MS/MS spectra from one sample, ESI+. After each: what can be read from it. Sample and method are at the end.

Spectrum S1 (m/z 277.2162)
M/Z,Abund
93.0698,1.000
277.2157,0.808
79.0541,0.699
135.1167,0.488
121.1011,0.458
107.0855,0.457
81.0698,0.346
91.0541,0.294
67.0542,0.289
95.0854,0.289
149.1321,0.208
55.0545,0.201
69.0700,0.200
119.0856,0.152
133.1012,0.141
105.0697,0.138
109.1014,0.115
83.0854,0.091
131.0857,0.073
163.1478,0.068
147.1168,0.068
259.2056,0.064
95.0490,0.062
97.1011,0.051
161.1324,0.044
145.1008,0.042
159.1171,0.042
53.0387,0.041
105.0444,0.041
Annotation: Ion formula C18H29O2+; adduct and structure open. Estimated probability 1.00. RT = 7.1 min.
Peaks:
53.0387 = C4H5+
55.0545 = C4H7+
67.0542 = C5H7+
69.0700 = C5H9+
79.0541 = C6H7+ (loss of C12H22O2)
81.0698 = C6H9+ (loss of C12H20O2)
83.0854 = C6H11+ (loss of C12H18O2)
91.0541 = C7H7+ (loss of C11H22O2)
93.0698 = C7H9+ (loss of C11H20O2)
95.0490 = C6H7O+ (loss of C12H22O)
95.0854 = C7H11+ (loss of C11H18O2)
97.1011 = C7H13+ (loss of C11H16O2)
105.0697 = C8H9+ (loss of C10H20O2)
107.0855 = C8H11+ (loss of C10H18O2)
109.1014 = C8H13+ (loss of C10H16O2)
119.0856 = C9H11+ (loss of C9H18O2)
121.1011 = C9H13+ (loss of C9H16O2)
131.0857 = C10H11+ (loss of C8H18O2)
133.1012 = C10H13+ (loss of C8H16O2)
135.1167 = C10H15+ (loss of C8H14O2)
145.1008 = C11H13+ (loss of C7H16O2)
147.1168 = C11H15+ (loss of C7H14O2)
149.1321 = C11H17+ (loss of C7H12O2)
159.1171 = C12H15+ (loss of C6H14O2)
161.1324 = C12H17+ (loss of C6H12O2)
163.1478 = C12H19+ (loss of C6H10O2)
259.2056 = C18H27O+ (loss of H2O)
277.2157 = precursor

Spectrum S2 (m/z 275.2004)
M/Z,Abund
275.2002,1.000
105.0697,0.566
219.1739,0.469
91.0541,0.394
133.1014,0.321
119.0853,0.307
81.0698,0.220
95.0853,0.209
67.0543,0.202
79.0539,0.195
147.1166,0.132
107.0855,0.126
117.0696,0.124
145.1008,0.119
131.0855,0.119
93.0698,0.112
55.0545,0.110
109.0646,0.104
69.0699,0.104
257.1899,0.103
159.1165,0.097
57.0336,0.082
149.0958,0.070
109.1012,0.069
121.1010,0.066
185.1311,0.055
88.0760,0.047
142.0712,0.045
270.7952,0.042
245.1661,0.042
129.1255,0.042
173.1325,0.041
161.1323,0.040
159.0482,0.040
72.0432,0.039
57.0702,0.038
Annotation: Ion formula C18H27O2+; adduct and structure open. Estimated probability 1.00. RT = 7.2 min.
Peaks:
55.0545 = C4H7+
57.0336 = C3H5O+
57.0702 = C4H9+
67.0543 = C5H7+
69.0699 = C5H9+
79.0539 = C6H7+ (loss of C12H20O2)
81.0698 = C6H9+ (loss of C12H18O2)
91.0541 = C7H7+ (loss of C11H20O2)
93.0698 = C7H9+ (loss of C11H18O2)
95.0853 = C7H11+ (loss of C11H16O2)
105.0697 = C8H9+ (loss of C10H18O2)
107.0855 = C8H11+ (loss of C10H16O2)
109.0646 = C7H9O+ (loss of C11H18O)
109.1012 = C8H13+ (loss of C10H14O2)
117.0696 = C9H9+ (loss of C9H18O2)
119.0853 = C9H11+ (loss of C9H16O2)
121.1010 = C9H13+ (loss of C9H14O2)
131.0855 = C10H11+ (loss of C8H16O2)
133.1014 = C10H13+ (loss of C8H14O2)
145.1008 = C11H13+ (loss of C7H14O2)
147.1166 = C11H15+ (loss of C7H12O2)
149.0958 = C10H13O+ (loss of C8H14O)
159.1165 = C12H15+ (loss of C6H12O2)
161.1323 = C12H17+ (loss of C6H10O2)
173.1325 = C13H17+ (loss of C5H10O2)
219.1739 = C15H23O+ (loss of C3H4O)
257.1899 = C18H25O+ (loss of H2O)
275.2002 = precursor

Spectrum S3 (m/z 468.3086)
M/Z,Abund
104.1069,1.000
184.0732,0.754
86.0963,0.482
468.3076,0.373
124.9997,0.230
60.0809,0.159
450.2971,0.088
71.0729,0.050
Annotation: [M+H]+ of LPC 14:0, C22H46NO7P (rule-based lipid annotation). RT = 7.1 min.
Peaks:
60.0809 = C3H10N+
86.0963 = C5H12N+
104.1069 = C5H14NO+
124.9997 = C2H6O4P+
184.0732 = C5H15NO4P+
450.2971 = C22H45NO6P+ (loss of H2O)
468.3076 = precursor

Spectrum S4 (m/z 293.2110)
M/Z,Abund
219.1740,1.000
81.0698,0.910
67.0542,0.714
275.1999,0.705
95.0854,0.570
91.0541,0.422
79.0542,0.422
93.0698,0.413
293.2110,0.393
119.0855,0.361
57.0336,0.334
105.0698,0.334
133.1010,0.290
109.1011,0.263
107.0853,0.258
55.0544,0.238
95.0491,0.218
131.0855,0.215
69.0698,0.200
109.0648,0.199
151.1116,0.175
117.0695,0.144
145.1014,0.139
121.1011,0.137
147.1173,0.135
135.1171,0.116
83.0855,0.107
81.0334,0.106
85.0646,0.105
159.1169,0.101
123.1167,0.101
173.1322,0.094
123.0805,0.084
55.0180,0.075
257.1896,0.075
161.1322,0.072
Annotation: Ion formula C18H29O3+; adduct and structure open. Estimated probability 1.00. RT = 7.2 min.
Peaks:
55.0180 = C3H3O+
55.0544 = C4H7+
57.0336 = C3H5O+
67.0542 = C5H7+
69.0698 = C5H9+
79.0542 = C6H7+
81.0334 = C5H5O+
81.0698 = C6H9+
83.0855 = C6H11+
85.0646 = C5H9O+
91.0541 = C7H7+
93.0698 = C7H9+
95.0491 = C6H7O+ (loss of C12H22O2)
95.0854 = C7H11+ (loss of C11H18O3)
105.0698 = C8H9+ (loss of C10H20O3)
107.0853 = C8H11+ (loss of C10H18O3)
109.0648 = C7H9O+ (loss of C11H20O2)
109.1011 = C8H13+ (loss of C10H16O3)
117.0695 = C9H9+ (loss of C9H20O3)
119.0855 = C9H11+ (loss of C9H18O3)
121.1011 = C9H13+ (loss of C9H16O3)
123.0805 = C8H11O+ (loss of C10H18O2)
123.1167 = C9H15+ (loss of C9H14O3)
131.0855 = C10H11+ (loss of C8H18O3)
133.1010 = C10H13+ (loss of C8H16O3)
135.1171 = C10H15+ (loss of C8H14O3)
145.1014 = C11H13+ (loss of C7H16O3)
147.1173 = C11H15+ (loss of C7H14O3)
151.1116 = C10H15O+ (loss of C8H14O2)
159.1169 = C12H15+ (loss of C6H14O3)
161.1322 = C12H17+ (loss of C6H12O3)
173.1322 = C13H17+ (loss of C5H12O3)
219.1740 = C15H23O+ (loss of C3H6O2)
257.1896 = C18H25O+ (loss of 2 H2O)
275.1999 = C18H27O2+ (loss of H2O)
293.2110 = precursor

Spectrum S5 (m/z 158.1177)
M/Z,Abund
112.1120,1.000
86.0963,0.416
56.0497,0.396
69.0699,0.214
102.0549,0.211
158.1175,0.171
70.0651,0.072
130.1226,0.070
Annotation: Ion C8H16NO2+, likely [M+H]+ of C8H15NO2; structure open. Class: Carboxylic acids and derivatives. Estimated probability 0.87. RT = 7.2 min.
Ranked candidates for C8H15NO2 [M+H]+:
13% 2-(ethenylamino)-4-methylpentanoic acid, C=CNC(CC(C)C)C(=O)O
4% 2-methyl-4-(2-methylpropyl)-1,3-oxazolidin-5-one, CC(C)CC1NC(C)OC1=O
83% none of these
Peaks:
56.0497 = C3H6N+ (loss of C5H10O2)
69.0699 = C5H9+ (loss of C3H7NO2)
70.0651 = C4H8N+ (loss of C4H8O2)
86.0963 = C5H12N+ (loss of C3H4O2)
102.0549 = C4H8NO2+ (loss of C4H8)
112.1120 = C7H14N+ (loss of CH2O2)
130.1226 = C7H16NO+ (loss of CO)
158.1175 = precursor

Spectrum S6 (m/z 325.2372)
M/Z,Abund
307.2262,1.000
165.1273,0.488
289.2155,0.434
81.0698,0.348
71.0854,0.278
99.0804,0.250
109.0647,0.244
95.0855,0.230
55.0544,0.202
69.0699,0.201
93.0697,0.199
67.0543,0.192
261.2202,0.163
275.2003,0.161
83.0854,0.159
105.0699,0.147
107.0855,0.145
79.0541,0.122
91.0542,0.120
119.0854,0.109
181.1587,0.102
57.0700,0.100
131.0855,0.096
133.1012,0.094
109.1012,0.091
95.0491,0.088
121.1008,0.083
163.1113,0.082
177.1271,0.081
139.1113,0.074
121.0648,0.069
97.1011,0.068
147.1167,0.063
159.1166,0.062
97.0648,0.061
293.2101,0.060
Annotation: Ion C19H33O4+, likely [M+H]+ of C19H32O4; structure open. Estimated probability 0.92. RT = 7.2 min.
Peaks:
55.0544 = C4H7+
57.0700 = C4H9+
67.0543 = C5H7+
69.0699 = C5H9+
71.0854 = C5H11+
79.0541 = C6H7+
81.0698 = C6H9+
83.0854 = C6H11+
91.0542 = C7H7+
93.0697 = C7H9+
95.0491 = C6H7O+
95.0855 = C7H11+
97.0648 = C6H9O+
97.1011 = C7H13+
99.0804 = C6H11O+
105.0699 = C8H9+
107.0855 = C8H11+
109.0647 = C7H9O+
109.1012 = C8H13+
119.0854 = C9H11+
121.0648 = C8H9O+
121.1008 = C9H13+
131.0855 = C10H11+ (loss of C9H22O4)
133.1012 = C10H13+ (loss of C9H20O4)
139.1113 = C9H15O+ (loss of C10H18O3)
147.1167 = C11H15+ (loss of C8H18O4)
159.1166 = C12H15+ (loss of C7H18O4)
163.1113 = C11H15O+ (loss of C8H18O3)
165.1273 = C11H17O+ (loss of C8H16O3)
177.1271 = C12H17O+ (loss of C7H16O3)
181.1587 = C12H21O+ (loss of C7H12O3)
261.2202 = C18H29O+ (loss of CH2O2 + H2O)
275.2003 = C18H27O2+ (loss of CH6O2)
289.2155 = C19H29O2+ (loss of 2 H2O)
293.2101 = C18H29O3+ (loss of CH4O)
307.2262 = C19H31O3+ (loss of H2O)

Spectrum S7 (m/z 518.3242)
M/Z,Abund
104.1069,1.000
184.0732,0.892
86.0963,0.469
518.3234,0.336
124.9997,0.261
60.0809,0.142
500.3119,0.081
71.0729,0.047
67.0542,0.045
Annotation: lysophosphatidylcholine; LPC 18:3; C26H48NO7P; [M+H]+. RT = 7.2 min.
Peaks:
60.0809 = C3H10N+
67.0542 = C5H7+
86.0963 = C5H12N+
104.1069 = C5H14NO+
124.9997 = C2H6O4P+
184.0732 = C5H15NO4P+
500.3119 = C26H47NO6P+ (loss of H2O)
518.3234 = precursor

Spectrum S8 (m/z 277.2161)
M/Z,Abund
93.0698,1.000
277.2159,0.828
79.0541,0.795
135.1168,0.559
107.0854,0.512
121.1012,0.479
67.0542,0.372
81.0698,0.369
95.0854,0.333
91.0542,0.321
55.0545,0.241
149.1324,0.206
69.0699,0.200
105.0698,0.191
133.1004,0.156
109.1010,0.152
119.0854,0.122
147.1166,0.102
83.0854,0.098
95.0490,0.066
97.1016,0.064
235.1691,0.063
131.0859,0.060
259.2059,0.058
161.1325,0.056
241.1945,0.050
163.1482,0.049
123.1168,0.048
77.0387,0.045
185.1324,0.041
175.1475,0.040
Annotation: Ion formula C18H29O2+; adduct and structure open. Class: Fatty Acyls. Estimated probability 1.00. RT = 7.2 min.
Peaks:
55.0545 = C4H7+
67.0542 = C5H7+
69.0699 = C5H9+
77.0387 = C6H5+
79.0541 = C6H7+ (loss of C12H22O2)
81.0698 = C6H9+ (loss of C12H20O2)
83.0854 = C6H11+ (loss of C12H18O2)
91.0542 = C7H7+ (loss of C11H22O2)
93.0698 = C7H9+ (loss of C11H20O2)
95.0490 = C6H7O+ (loss of C12H22O)
95.0854 = C7H11+ (loss of C11H18O2)
97.1016 = C7H13+ (loss of C11H16O2)
105.0698 = C8H9+ (loss of C10H20O2)
107.0854 = C8H11+ (loss of C10H18O2)
109.1010 = C8H13+ (loss of C10H16O2)
119.0854 = C9H11+ (loss of C9H18O2)
121.1012 = C9H13+ (loss of C9H16O2)
123.1168 = C9H15+ (loss of C9H14O2)
131.0859 = C10H11+ (loss of C8H18O2)
133.1004 = C10H13+ (loss of C8H16O2)
135.1168 = C10H15+ (loss of C8H14O2)
147.1166 = C11H15+ (loss of C7H14O2)
149.1324 = C11H17+ (loss of C7H12O2)
161.1325 = C12H17+ (loss of C6H12O2)
163.1482 = C12H19+ (loss of C6H10O2)
175.1475 = C13H19+ (loss of C5H10O2)
235.1691 = C15H23O2+ (loss of C3H6)
241.1945 = C18H25+ (loss of 2 H2O)
259.2059 = C18H27O+ (loss of H2O)
277.2159 = precursor

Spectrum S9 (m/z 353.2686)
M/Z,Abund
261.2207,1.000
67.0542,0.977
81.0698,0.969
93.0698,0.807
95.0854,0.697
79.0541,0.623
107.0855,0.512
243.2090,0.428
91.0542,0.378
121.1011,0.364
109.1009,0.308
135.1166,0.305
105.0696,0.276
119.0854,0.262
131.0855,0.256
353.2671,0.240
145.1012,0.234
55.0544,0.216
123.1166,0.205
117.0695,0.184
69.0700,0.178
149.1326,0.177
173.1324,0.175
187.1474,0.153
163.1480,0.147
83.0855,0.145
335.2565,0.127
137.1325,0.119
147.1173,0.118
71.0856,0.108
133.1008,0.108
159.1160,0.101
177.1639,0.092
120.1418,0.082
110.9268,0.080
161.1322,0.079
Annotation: [M+H]+ of MG 18:3, C21H36O4. Estimated probability 0.93. RT = 7.2 min.
Peaks:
55.0544 = C4H7+
67.0542 = C5H7+
69.0700 = C5H9+
71.0856 = C5H11+
79.0541 = C6H7+
81.0698 = C6H9+
83.0855 = C6H11+
91.0542 = C7H7+
93.0698 = C7H9+
95.0854 = C7H11+
105.0696 = C8H9+
107.0855 = C8H11+
109.1009 = C8H13+
117.0695 = C9H9+
119.0854 = C9H11+
121.1011 = C9H13+
123.1166 = C9H15+
131.0855 = C10H11+
133.1008 = C10H13+
135.1166 = C10H15+
137.1325 = C10H17+
145.1012 = C11H13+
147.1173 = C11H15+
149.1326 = C11H17+
159.1160 = C12H15+ (loss of C9H22O4)
161.1322 = C12H17+ (loss of C9H20O4)
163.1480 = C12H19+ (loss of C9H18O4)
173.1324 = C13H17+ (loss of C8H20O4)
177.1639 = C13H21+ (loss of C8H16O4)
187.1474 = C14H19+ (loss of C7H18O4)
261.2207 = C18H29O+ (loss of C3H8O3)
335.2565 = C21H35O3+ (loss of H2O)
353.2671 = precursor

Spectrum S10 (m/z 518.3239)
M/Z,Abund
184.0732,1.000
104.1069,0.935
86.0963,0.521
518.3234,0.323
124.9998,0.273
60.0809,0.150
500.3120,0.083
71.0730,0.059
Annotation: Level 3: LPC 18:3 | C26H48NO7P | [M+H]+. RT = 7.1 min.
Peaks:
60.0809 = C3H10N+
86.0963 = C5H12N+
104.1069 = C5H14NO+
124.9998 = C2H6O4P+
184.0732 = C5H15NO4P+
500.3120 = C26H47NO6P+ (loss of H2O)
518.3234 = precursor

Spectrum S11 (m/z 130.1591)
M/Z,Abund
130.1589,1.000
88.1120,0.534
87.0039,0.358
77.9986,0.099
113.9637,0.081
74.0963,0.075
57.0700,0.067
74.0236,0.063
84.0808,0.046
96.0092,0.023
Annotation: Ion formula C8H20N+; adduct and structure open. Class: Organonitrogen compounds. Estimated probability 1.00. RT = 7.2 min.
Peaks:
57.0700 = C4H9+ (loss of C4H11N)
74.0963 = C4H12N+ (loss of C4H8)
88.1120 = C5H14N+ (loss of C3H6)
130.1589 = precursor

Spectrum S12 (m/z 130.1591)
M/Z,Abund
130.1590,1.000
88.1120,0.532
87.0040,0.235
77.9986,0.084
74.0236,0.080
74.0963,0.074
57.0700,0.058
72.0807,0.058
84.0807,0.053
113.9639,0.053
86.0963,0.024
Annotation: Ion formula C8H20N+; adduct and structure open. Class: Organonitrogen compounds. Estimated probability 0.96. RT = 7.1 min.
Peaks:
57.0700 = C4H9+ (loss of C4H11N)
72.0807 = C4H10N+ (loss of C4H10)
74.0963 = C4H12N+ (loss of C4H8)
86.0963 = C5H12N+ (loss of C3H8)
88.1120 = C5H14N+ (loss of C3H6)
130.1590 = precursor

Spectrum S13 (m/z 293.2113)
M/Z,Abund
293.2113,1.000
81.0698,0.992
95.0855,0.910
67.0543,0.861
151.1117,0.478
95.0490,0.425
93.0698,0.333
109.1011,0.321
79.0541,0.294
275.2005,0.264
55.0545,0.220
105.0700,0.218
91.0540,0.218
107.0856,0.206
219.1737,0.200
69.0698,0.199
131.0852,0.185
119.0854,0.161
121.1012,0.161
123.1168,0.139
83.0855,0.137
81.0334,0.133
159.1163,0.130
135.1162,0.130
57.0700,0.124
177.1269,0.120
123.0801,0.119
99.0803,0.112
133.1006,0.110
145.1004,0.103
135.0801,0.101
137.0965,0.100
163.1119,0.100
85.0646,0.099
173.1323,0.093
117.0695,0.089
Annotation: Ion formula C18H29O3+; adduct and structure open. Class: Fatty Acyls. Estimated probability 1.00. RT = 7.2 min.
Peaks:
55.0545 = C4H7+
57.0700 = C4H9+
67.0543 = C5H7+
69.0698 = C5H9+
79.0541 = C6H7+
81.0334 = C5H5O+
81.0698 = C6H9+
83.0855 = C6H11+
85.0646 = C5H9O+
91.0540 = C7H7+
93.0698 = C7H9+
95.0490 = C6H7O+ (loss of C12H22O2)
95.0855 = C7H11+ (loss of C11H18O3)
99.0803 = C6H11O+ (loss of C12H18O2)
105.0700 = C8H9+ (loss of C10H20O3)
107.0856 = C8H11+ (loss of C10H18O3)
109.1011 = C8H13+ (loss of C10H16O3)
117.0695 = C9H9+ (loss of C9H20O3)
119.0854 = C9H11+ (loss of C9H18O3)
121.1012 = C9H13+ (loss of C9H16O3)
123.0801 = C8H11O+ (loss of C10H18O2)
123.1168 = C9H15+ (loss of C9H14O3)
131.0852 = C10H11+ (loss of C8H18O3)
133.1006 = C10H13+ (loss of C8H16O3)
135.0801 = C9H11O+ (loss of C9H18O2)
135.1162 = C10H15+ (loss of C8H14O3)
137.0965 = C9H13O+ (loss of C9H16O2)
145.1004 = C11H13+ (loss of C7H16O3)
151.1117 = C10H15O+ (loss of C8H14O2)
159.1163 = C12H15+ (loss of C6H14O3)
163.1119 = C11H15O+ (loss of C7H14O2)
173.1323 = C13H17+ (loss of C5H12O3)
177.1269 = C12H17O+ (loss of C6H12O2)
219.1737 = C15H23O+ (loss of C3H6O2)
275.2005 = C18H27O2+ (loss of H2O)
293.2113 = precursor

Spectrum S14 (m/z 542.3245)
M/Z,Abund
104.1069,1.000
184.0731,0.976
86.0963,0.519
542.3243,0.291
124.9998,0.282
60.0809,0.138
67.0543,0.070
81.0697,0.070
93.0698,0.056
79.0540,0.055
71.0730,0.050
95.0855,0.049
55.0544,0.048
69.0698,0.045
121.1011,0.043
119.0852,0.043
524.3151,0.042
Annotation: lysophosphatidylcholine; LPC 20:5; C28H48NO7P; [M+H]+. Double-bond position and branching are not determined. RT = 7.1 min.
Peaks:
55.0544 = C4H7+
60.0809 = C3H10N+
67.0543 = C5H7+
69.0698 = C5H9+
79.0540 = C6H7+
81.0697 = C6H9+
86.0963 = C5H12N+
93.0698 = C7H9+
95.0855 = C7H11+
104.1069 = C5H14NO+
119.0852 = C9H11+
121.1011 = C9H13+
124.9998 = C2H6O4P+
184.0731 = C5H15NO4P+
524.3151 = C28H47NO6P+ (loss of H2O)
542.3243 = precursor

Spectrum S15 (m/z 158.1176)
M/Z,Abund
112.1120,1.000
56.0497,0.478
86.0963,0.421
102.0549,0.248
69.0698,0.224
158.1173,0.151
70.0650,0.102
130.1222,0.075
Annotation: Ion C8H16NO2+, likely [M+H]+ of C8H15NO2; structure open. Estimated probability 0.87. RT = 7.1 min.
Ranked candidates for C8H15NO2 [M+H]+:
13% 2-(ethenylamino)-4-methylpentanoic acid, C=CNC(CC(C)C)C(=O)O
4% 2-methyl-4-(2-methylpropyl)-1,3-oxazolidin-5-one, CC(C)CC1NC(C)OC1=O
83% none of these
Peaks:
56.0497 = C3H6N+ (loss of C5H10O2)
69.0698 = C5H9+ (loss of C3H7NO2)
70.0650 = C4H8N+ (loss of C4H8O2)
86.0963 = C5H12N+ (loss of C3H4O2)
102.0549 = C4H8NO2+ (loss of C4H8)
112.1120 = C7H14N+ (loss of CH2O2)
130.1222 = C7H16NO+ (loss of CO)
158.1173 = precursor

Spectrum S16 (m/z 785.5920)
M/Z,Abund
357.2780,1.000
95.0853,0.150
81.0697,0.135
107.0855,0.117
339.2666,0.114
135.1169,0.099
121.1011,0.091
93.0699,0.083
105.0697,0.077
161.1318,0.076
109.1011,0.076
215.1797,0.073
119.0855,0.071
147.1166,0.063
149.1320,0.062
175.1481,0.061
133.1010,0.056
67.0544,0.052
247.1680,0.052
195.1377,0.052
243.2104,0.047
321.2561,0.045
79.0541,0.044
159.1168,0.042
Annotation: Ion formula C48H81O8+; adduct and structure open. Class: Steroids and steroid derivatives. Estimated probability 1.00. RT = 7.1 min.
Ranked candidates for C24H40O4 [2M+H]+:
30% Deoxycholic acid, CC(CCC(=O)O)C1CCC2C3CCC4CC(O)CCC4(C)C3CC(O)C12C
4% ChenoDeoxyCholic acid, CC(CCC(=O)O)C1CCC2C3C(O)CC4CC(O)CCC4(C)C3CCC12C
66% none of these
Peaks:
67.0544 = C5H7+
79.0541 = C6H7+
81.0697 = C6H9+
93.0699 = C7H9+
95.0853 = C7H11+
105.0697 = C8H9+
107.0855 = C8H11+
109.1011 = C8H13+
119.0855 = C9H11+
121.1011 = C9H13+
133.1010 = C10H13+
135.1169 = C10H15+
147.1166 = C11H15+
149.1320 = C11H17+
159.1168 = C12H15+
161.1318 = C12H17+
175.1481 = C13H19+
195.1377 = C12H19O2+
215.1797 = C16H23+
243.2104 = C18H27+
247.1680 = C16H23O2+
321.2561 = C24H33+
339.2666 = C24H35O+
357.2780 = C24H37O2+

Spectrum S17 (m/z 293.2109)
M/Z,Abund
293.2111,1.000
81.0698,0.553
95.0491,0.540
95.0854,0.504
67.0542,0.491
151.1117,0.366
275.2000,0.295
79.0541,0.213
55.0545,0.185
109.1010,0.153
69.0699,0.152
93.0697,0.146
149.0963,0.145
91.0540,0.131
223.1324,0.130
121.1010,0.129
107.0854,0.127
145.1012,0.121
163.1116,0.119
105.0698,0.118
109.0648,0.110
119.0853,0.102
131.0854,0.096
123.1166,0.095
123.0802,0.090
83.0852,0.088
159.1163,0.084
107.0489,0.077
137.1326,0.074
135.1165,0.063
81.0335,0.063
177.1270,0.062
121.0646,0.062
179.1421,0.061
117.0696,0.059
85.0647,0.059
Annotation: Ion formula C18H29O3+; adduct and structure open. Class: Fatty Acyls. Estimated probability 1.00. RT = 7.1 min.
Peaks:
55.0545 = C4H7+
67.0542 = C5H7+
69.0699 = C5H9+
79.0541 = C6H7+
81.0335 = C5H5O+
81.0698 = C6H9+
83.0852 = C6H11+
85.0647 = C5H9O+
91.0540 = C7H7+
93.0697 = C7H9+
95.0491 = C6H7O+ (loss of C12H22O2)
95.0854 = C7H11+ (loss of C11H18O3)
105.0698 = C8H9+ (loss of C10H20O3)
107.0489 = C7H7O+ (loss of C11H22O2)
107.0854 = C8H11+ (loss of C10H18O3)
109.0648 = C7H9O+ (loss of C11H20O2)
109.1010 = C8H13+ (loss of C10H16O3)
117.0696 = C9H9+ (loss of C9H20O3)
119.0853 = C9H11+ (loss of C9H18O3)
121.0646 = C8H9O+ (loss of C10H20O2)
121.1010 = C9H13+ (loss of C9H16O3)
123.0802 = C8H11O+ (loss of C10H18O2)
123.1166 = C9H15+ (loss of C9H14O3)
131.0854 = C10H11+ (loss of C8H18O3)
135.1165 = C10H15+ (loss of C8H14O3)
137.1326 = C10H17+ (loss of C8H12O3)
145.1012 = C11H13+ (loss of C7H16O3)
149.0963 = C10H13O+ (loss of C8H16O2)
151.1117 = C10H15O+ (loss of C8H14O2)
159.1163 = C12H15+ (loss of C6H14O3)
163.1116 = C11H15O+ (loss of C7H14O2)
177.1270 = C12H17O+ (loss of C6H12O2)
179.1421 = C12H19O+ (loss of C6H10O2)
223.1324 = C13H19O3+ (loss of C5H10)
275.2000 = C18H27O2+ (loss of H2O)
293.2111 = precursor

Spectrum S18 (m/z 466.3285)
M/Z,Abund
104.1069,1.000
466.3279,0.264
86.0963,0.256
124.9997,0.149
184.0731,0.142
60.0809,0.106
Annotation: [M+H]+ of LPC O-15:1, C23H48NO6P. Estimated probability 0.97. RT = 7.2 min.
Peaks:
60.0809 = C3H10N+
86.0963 = C5H12N+
104.1069 = C5H14NO+
124.9997 = C2H6O4P+
184.0731 = C5H15NO4P+
466.3279 = precursor

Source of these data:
Organism: Mus musculus
MS platform: Q Exactive
Study: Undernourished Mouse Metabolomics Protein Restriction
